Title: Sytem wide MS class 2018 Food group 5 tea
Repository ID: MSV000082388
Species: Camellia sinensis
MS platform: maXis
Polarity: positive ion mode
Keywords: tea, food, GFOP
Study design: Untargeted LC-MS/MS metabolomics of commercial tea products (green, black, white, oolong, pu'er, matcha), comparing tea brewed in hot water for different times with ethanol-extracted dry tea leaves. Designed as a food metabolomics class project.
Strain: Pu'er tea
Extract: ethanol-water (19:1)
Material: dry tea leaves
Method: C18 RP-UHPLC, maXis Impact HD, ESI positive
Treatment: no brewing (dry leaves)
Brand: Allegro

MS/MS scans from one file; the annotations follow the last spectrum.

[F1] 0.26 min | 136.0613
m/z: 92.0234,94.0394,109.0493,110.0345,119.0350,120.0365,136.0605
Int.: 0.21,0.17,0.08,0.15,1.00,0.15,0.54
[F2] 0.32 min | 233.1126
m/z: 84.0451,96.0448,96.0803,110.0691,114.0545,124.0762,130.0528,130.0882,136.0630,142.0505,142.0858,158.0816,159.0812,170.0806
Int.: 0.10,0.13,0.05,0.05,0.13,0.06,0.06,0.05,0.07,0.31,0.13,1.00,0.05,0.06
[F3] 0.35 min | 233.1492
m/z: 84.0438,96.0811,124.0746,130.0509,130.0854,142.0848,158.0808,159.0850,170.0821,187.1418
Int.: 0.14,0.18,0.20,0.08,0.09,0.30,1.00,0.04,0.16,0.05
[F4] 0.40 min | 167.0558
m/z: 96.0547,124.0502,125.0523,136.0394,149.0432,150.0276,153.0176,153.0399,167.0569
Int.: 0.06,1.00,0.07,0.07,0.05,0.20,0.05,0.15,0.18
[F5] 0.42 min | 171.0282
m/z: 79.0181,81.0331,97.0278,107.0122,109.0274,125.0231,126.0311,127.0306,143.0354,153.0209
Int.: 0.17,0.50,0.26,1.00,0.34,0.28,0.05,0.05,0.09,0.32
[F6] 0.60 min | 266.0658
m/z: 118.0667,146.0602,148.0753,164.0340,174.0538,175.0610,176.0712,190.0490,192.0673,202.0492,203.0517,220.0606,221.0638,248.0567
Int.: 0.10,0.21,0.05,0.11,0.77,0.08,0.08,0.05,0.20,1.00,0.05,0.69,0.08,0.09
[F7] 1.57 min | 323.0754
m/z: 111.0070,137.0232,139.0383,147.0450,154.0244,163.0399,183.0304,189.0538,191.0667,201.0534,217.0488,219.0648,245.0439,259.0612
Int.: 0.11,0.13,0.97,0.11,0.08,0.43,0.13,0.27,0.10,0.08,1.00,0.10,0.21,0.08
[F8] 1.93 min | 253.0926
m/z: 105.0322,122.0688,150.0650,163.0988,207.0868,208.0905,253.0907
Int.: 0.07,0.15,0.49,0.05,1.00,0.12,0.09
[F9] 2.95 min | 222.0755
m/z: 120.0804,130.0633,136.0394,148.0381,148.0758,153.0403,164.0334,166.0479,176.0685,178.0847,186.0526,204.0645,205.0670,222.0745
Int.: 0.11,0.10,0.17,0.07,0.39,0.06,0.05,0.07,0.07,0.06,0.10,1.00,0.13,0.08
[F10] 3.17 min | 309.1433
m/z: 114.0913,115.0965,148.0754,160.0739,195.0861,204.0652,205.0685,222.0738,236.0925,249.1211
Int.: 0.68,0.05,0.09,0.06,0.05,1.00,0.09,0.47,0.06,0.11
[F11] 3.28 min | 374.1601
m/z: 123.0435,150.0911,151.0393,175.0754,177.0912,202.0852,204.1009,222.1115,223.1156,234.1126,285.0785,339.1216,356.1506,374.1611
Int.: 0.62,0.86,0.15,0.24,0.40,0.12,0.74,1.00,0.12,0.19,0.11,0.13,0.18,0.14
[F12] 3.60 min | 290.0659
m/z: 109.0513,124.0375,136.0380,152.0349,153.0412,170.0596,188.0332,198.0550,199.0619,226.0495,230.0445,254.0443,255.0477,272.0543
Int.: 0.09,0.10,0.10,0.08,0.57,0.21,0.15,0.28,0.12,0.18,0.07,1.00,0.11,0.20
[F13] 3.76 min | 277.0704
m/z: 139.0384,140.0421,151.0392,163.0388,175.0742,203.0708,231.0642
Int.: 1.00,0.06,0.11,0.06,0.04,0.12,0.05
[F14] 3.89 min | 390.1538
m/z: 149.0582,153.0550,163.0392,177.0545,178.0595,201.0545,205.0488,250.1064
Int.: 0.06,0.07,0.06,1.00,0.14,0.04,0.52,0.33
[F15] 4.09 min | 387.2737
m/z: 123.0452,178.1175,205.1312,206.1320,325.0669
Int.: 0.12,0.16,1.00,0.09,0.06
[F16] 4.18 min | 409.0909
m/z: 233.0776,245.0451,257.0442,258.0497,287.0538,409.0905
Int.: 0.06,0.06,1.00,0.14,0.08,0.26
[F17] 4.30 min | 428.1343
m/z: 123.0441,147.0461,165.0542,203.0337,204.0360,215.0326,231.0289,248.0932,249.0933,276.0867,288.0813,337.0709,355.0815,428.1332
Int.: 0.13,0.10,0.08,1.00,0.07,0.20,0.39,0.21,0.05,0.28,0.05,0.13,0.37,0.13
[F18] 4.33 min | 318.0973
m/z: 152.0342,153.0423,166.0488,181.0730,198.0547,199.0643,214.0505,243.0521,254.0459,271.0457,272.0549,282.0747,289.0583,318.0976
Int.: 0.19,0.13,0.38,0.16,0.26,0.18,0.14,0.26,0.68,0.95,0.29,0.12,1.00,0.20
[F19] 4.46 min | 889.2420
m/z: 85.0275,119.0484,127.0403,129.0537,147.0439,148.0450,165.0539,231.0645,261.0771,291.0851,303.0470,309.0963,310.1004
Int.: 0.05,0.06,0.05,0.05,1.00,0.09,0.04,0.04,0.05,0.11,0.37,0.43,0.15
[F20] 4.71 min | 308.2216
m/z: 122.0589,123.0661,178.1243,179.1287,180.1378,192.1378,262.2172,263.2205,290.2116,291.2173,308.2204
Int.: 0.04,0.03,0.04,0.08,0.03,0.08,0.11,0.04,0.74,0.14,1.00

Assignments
F1 (136.0613): [M+H]+ of Adenine (C5H5N5); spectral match. Nc1ncnc2[nH]cnc12 Isomers are not excluded. Class: Organoheterocyclic compounds / Imidazopyrimidines.
Assigned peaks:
  136.0605: C5H6N5+ (precursor)
  119.0350: C5H3N4+ (loss of NH3)
  94.0394: C4H4N3+ (loss of CH2N2)
  92.0234: C4H2N3+ (loss of CH4N2)
F2 (233.1126): Likely formula C9H16N2O5 ([M+H]+, ion C9H17N2O5+). Likely class: Carboxylic acids and derivatives.
Assigned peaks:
  170.0806: C8H12NO3+ (loss of CH5NO2)
  158.0816: C7H12NO3+ (loss of C2H5NO2)
  142.0858: C7H12NO2+ (loss of C2H5NO3)
  142.0505: C6H8NO3+ (loss of C3H9NO2)
  124.0762: C7H10NO+ (loss of C2H7NO4)
  114.0545: C5H8NO2+ (loss of C4H9NO3)
  96.0803: C6H10N+ (loss of C3H7NO5)
  96.0448: C5H6NO+ (loss of C4H11NO4)
  84.0451: C4H6NO+ (loss of C5H11NO4)
F3 (233.1492): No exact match. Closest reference: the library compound, CC(CO)NC(CCC(N)=O)C(=O)O ([M+H]+ 205.1183), shifted by +28.0313 (+C2H4). That gives C10H20N2O4 ([M+H]+). The formula is firmer than the structure.
Assigned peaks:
  158.0808: C7H12NO3+ (loss of C3H9NO)
  142.0848: C7H12NO2+ (loss of C3H9NO2)
  130.0854: C6H12NO2+ (loss of C4H9NO2)
  124.0746: C7H10NO+ (loss of C3H11NO3)
  96.0811: C6H10N+ (loss of C4H11NO4)
  84.0438: C4H6NO+ (loss of C6H15NO3)
F4 (167.0558): Likely formula C6H6N4O2 ([M+H]+, ion C6H7N4O2+). Confidence 0.97.
Assigned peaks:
  167.0569: C6H7N4O2+ (precursor)
  153.0399: C5H5N4O2+ (loss of CH2)
  124.0502: C5H6N3O+ (loss of HNCO)
  96.0547: C4H6N3+ (loss of C2HNO2)
Structure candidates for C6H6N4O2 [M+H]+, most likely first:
  7-methylxanthine, Cn1cnc2nc(O)nc(O)c21, p=0.12
  Cn1c(O)nc(O)c2ncnc1-2 (in silico), p=0.05
  not listed, p=0.83
F5 (171.0282): Tentative: Gallic acid (C7H6O5, [M+H]+), O=C(O)c1cc(O)c(O)c(O)c1, or a close isomer. Class: Benzenoids / Benzene and substituted derivatives.
Assigned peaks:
  125.0231: C6H5O3+ (loss of CH2O2)
  109.0274: C6H5O2+ (loss of CH2O3)
  97.0278: C5H5O2+ (loss of C2H2O3)
  81.0331: C5H5O+ (loss of C2H2O4)
  79.0181: C5H3O+ (loss of C2H4O4)
F6 (266.0658): Likely formula C12H11NO6 ([M+H]+, ion C12H12NO6+).
Assigned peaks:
  220.0606: C11H10NO4+ (loss of CH2O2)
  202.0492: C11H8NO3+ (loss of CH2O2 + H2O)
  190.0490: C10H8NO3+ (loss of C2H4O3)
  176.0712: C10H10NO2+ (loss of C2H2O4)
  174.0538: C10H8NO2+ (loss of C2H4O4)
  164.0340: C8H6NO3+ (loss of C4H6O3)
  148.0753: C9H10NO+ (loss of C3H2O5)
  146.0602: C9H8NO+ (loss of C3H4O5)
F7 (323.0754): Likely formula C15H14O8 ([M+H]+, ion C15H15O8+).
Assigned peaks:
  245.0439: C13H9O5+ (loss of C2H6O3)
  219.0648: C12H11O4+ (loss of C3H4O4)
  217.0488: C12H9O4+ (loss of C3H6O4)
  201.0534: C12H9O3+ (loss of C3H6O5)
  189.0538: C11H9O3+ (loss of C4H6O5)
  139.0383: C7H7O3+ (loss of C8H8O5)
  137.0232: C7H5O3+ (loss of C8H10O5)
  111.0070: C5H3O3+
Structure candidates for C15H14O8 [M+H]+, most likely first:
  O=C(O)CC1OC(=O)C=C1C1Oc2cc(O)cc(O)c2CC1O, p=0.24
  O=C1C=C(C2Oc3cc(O)cc(O)c3CC2O)CC(C(=O)O)O1, p=0.11
  O=C(O)CC12OC(=O)CC1OC1Cc3c(O)cc(O)cc3OC12, p=0.08
  Leucodelphinidin, Oc1cc(O)c2c(c1)OC(c1cc(O)c(O)c(O)c1)C(O)C2O, p=0.06
  Oc1cc(O)c(C2Oc3cc(O)cc(O)c3C(O)C2O)c(O)c1, p=0.04
  not listed, p=0.47
F8 (253.0926): Likely formula C10H12N4O4 ([M+H]+, ion C10H13N4O4+). Likely class: Imidazopyrimidines.
Assigned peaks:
  253.0907: C10H13N4O4+ (precursor)
  207.0868: C9H11N4O2+ (loss of CH2O2)
  150.0650: C7H8N3O+ (loss of C3H5NO3)
Structure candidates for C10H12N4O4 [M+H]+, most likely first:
  2-(1,3,7-trimethyl-2,6-dioxopurin-8-yl)acetic acid, Cn1c(=O)c2c(nc(CC(=O)O)n2C)n(C)c1=O, p=0.19
  CC(C(=O)O)c1nc2c([nH]1)c(=O)n(C)c(=O)n2C (in silico), p=0.10
  2-(1,3,9-trimethyl-2,6-dioxopurin-8-yl)acetic acid, Cn1c(=O)c2nc(CC(=O)O)n(C)c2n(C)c1=O, p=0.04
  not listed, p=0.67
F9 (222.0755): Likely formula C11H11NO4 ([M+H]+, ion C11H12NO4+).
Assigned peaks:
  222.0745: C11H12NO4+ (precursor)
  204.0645: C11H10NO3+ (loss of H2O)
  178.0847: C10H12NO2+ (loss of CO2)
  164.0334: C8H6NO3+ (loss of C3H6O)
  148.0758: C9H10NO+ (loss of C2H2O3)
  148.0381: C8H6NO2+ (loss of C3H6O2)
  136.0394: C7H6NO2+ (loss of C4H6O2)
  120.0804: C8H10N+ (loss of C3H2O4)
Structure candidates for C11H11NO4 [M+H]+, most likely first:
  2-hydroxy-5-(2-methylprop-2-enoylamino)benzoic acid, C=C(C)C(=O)Nc1ccc(O)c(C(=O)O)c1, p=0.15
  O=C1CCCNc2cc(C(=O)O)ccc2O1, p=0.05
  5-[[(E)-but-2-enoyl]amino]-2-hydroxybenzoic acid, CC=CC(=O)Nc1ccc(O)c(C(=O)O)c1, p=0.04
  not listed, p=0.76
F10 (309.1433): Likely formula C15H20N2O5 ([M+H]+, ion C15H21N2O5+). Likely class: Benzene and substituted derivatives.
Assigned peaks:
  249.1211: C13H17N2O3+ (loss of C2H4O2)
  236.0925: C12H14NO4+ (loss of C3H7NO)
  204.0652: C11H10NO3+ (loss of C4H11NO2)
  148.0754: C9H10NO+ (loss of C6H11NO4)
  114.0913: C6H12NO+ (loss of C9H9NO4)
F11 (374.1601): Likely formula C20H23NO6 ([M+H]+, ion C20H24NO6+). Likely class: Flavonoids.
Assigned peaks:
  374.1611: C20H24NO6+ (precursor)
  356.1506: C20H22NO5+ (loss of H2O)
  339.1216: C20H19O5+ (loss of H2O + NH3)
  234.1126: C13H16NO3+ (loss of C7H8O3)
  222.1115: C12H16NO3+ (loss of C8H8O3)
  204.1009: C12H14NO2+ (loss of C8H10O4)
  202.0852: C12H12NO2+ (loss of C8H12O4)
  177.0912: C11H13O2+ (loss of C9H11NO4)
  175.0754: C11H11O2+ (loss of C9H13NO4)
  151.0393: C8H7O3+
  150.0911: C9H12NO+
  123.0435: C7H7O2+
Structure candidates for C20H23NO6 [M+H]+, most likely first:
  Oc1ccc(C2Oc3cc(O)c(C4CCCCN4)c(O)c3CC2O)cc1O (in silico), p=0.08
  Oc1ccc(C2Oc3c(c(O)cc(O)c3C3CCCCN3)CC2O)cc1O (in silico), p=0.04
  not listed, p=0.88
F12 (290.0659): Likely formula C14H11NO6 ([M+H]+, ion C14H12NO6+). Likely class: Benzene and substituted derivatives. Confidence 0.98.
Assigned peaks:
  272.0543: C14H10NO5+ (loss of H2O)
  254.0443: C14H8NO4+ (loss of 2 H2O)
  230.0445: C12H8NO4+ (loss of C2H4O2)
  226.0495: C13H8NO3+ (loss of CH2O2 + H2O)
  199.0619: C12H9NO2+•
  198.0550: C12H8NO2+ (loss of C2H4O4)
  188.0332: C10H6NO3+ (loss of C4H6O3)
  170.0596: C11H8NO+ (loss of C3H4O5)
  153.0412: C7H7NO3+•
  136.0380: C7H6NO2+ (loss of C7H6O4)
Structure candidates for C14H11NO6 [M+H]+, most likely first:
  5-(3-carboxy-4-hydroxyanilino)-2-hydroxybenzoic acid, O=C(O)c1cc(Nc2ccc(O)c(C(=O)O)c2)ccc1O, p=0.18
  not listed, p=0.82
F13 (277.0704): [M+H]+ of C14H12O6. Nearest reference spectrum teadenol A, C=C1C=C(C(=O)O)OC2Cc3c(O)cc(O)cc3OC12; the fit is partial, so an isomer is as likely. (Organoheterocyclic compounds / Benzopyrans).
Assigned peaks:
  231.0642: C13H11O4+ (loss of CH2O2)
  203.0708: C12H11O3+ (loss of C2H2O3)
  163.0388: C9H7O3+ (loss of C5H6O3)
  151.0392: C8H7O3+ (loss of C6H6O3)
  139.0384: C7H7O3+ (loss of C7H6O3)
F14 (390.1538): The ion is C20H24NO7+. Confidence 0.99.
Assigned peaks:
  250.1064: C13H16NO4+ (loss of C7H8O3)
  205.0488: C11H9O4+ (loss of C9H15NO3)
  201.0545: C12H9O3+ (loss of C8H15NO4)
  177.0545: C10H9O3+
  163.0392: C9H7O3+
  153.0550: C8H9O3+
F15 (387.2737): The ion is C20H36N4NaO2+. Confidence 0.98.
Assigned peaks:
  205.1312: C10H18N2NaO+ (loss of C10H18N2O)
F16 (409.0909): Likely formula C22H16O8 ([M+H]+, ion C22H17O8+). Likely class: Flavonoids.
Assigned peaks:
  409.0905: C22H17O8+ (precursor)
  287.0538: C15H11O6+ (loss of C7H6O2)
  257.0442: C14H9O5+ (loss of C8H8O3)
  245.0451: C13H9O5+ (loss of C9H8O3)
Structure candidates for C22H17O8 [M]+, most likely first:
  Oc1cc(O)c2cc3c4c(c(O)cc3[o+]c2c1)CC(O)C(c1ccc(O)c(O)c1)O4, p=0.14
  not listed, p=0.86
F17 (428.1343): Likely formula C22H21NO8 ([M+H]+, ion C22H22NO8+).
Assigned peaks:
  428.1332: C22H22NO8+ (precursor)
  355.0815: C19H15O7+ (loss of C3H7NO)
  337.0709: C19H13O6+ (loss of C3H9NO2)
  276.0867: C14H14NO5+ (loss of C8H8O3)
  231.0289: C12H7O5+ (loss of C10H15NO3)
  215.0326: C12H7O4+
  203.0337: C11H7O4+
  165.0542: C9H9O3+
  123.0441: C7H7O2+
F18 (318.0973): Likely formula C16H15NO6 ([M+H]+, ion C16H16NO6+).
Assigned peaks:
  318.0976: C16H16NO6+ (precursor)
  289.0583: C14H11NO6+•
  282.0747: C16H12NO4+ (loss of 2 H2O)
  272.0549: C14H10NO5+ (loss of C2H6O)
  271.0457: C14H9NO5+•
  254.0459: C14H8NO4+ (loss of C2H8O2)
  243.0521: C13H9NO4+•
  214.0505: C12H8NO3+ (loss of C4H8O3)
  198.0547: C12H8NO2+ (loss of C4H8O4)
  181.0730: C9H11NO3+•
  166.0488: C8H8NO3+ (loss of C8H8O3)
  153.0423: C7H7NO3+•
  152.0342: C7H6NO3+ (loss of C9H10O3)
F19 (889.2420): The ion is C41H45O22+. Likely class: Flavonoids.
Assigned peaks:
  309.0963: C15H17O7+
  291.0851: C15H15O6+
  231.0645: C13H11O4+
  165.0539: C9H9O3+
  147.0439: C9H7O2+
  129.0537: C6H9O3+
  119.0484: C8H7O+
  85.0275: C4H5O2+
F20 (308.2216): Likely formula C18H29NO3 ([M+H]+, ion C18H30NO3+). Likely class: Pyridines and derivatives. Confidence 1.00.
Assigned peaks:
  308.2204: C18H30NO3+ (precursor)
  290.2116: C18H28NO2+ (loss of H2O)
  262.2172: C17H28NO+ (loss of CH2O2)
  192.1378: C12H18NO+ (loss of C6H12O2)
  180.1378: C11H18NO+ (loss of C7H12O2)
  122.0589: C7H8NO+ (loss of C11H22O2)
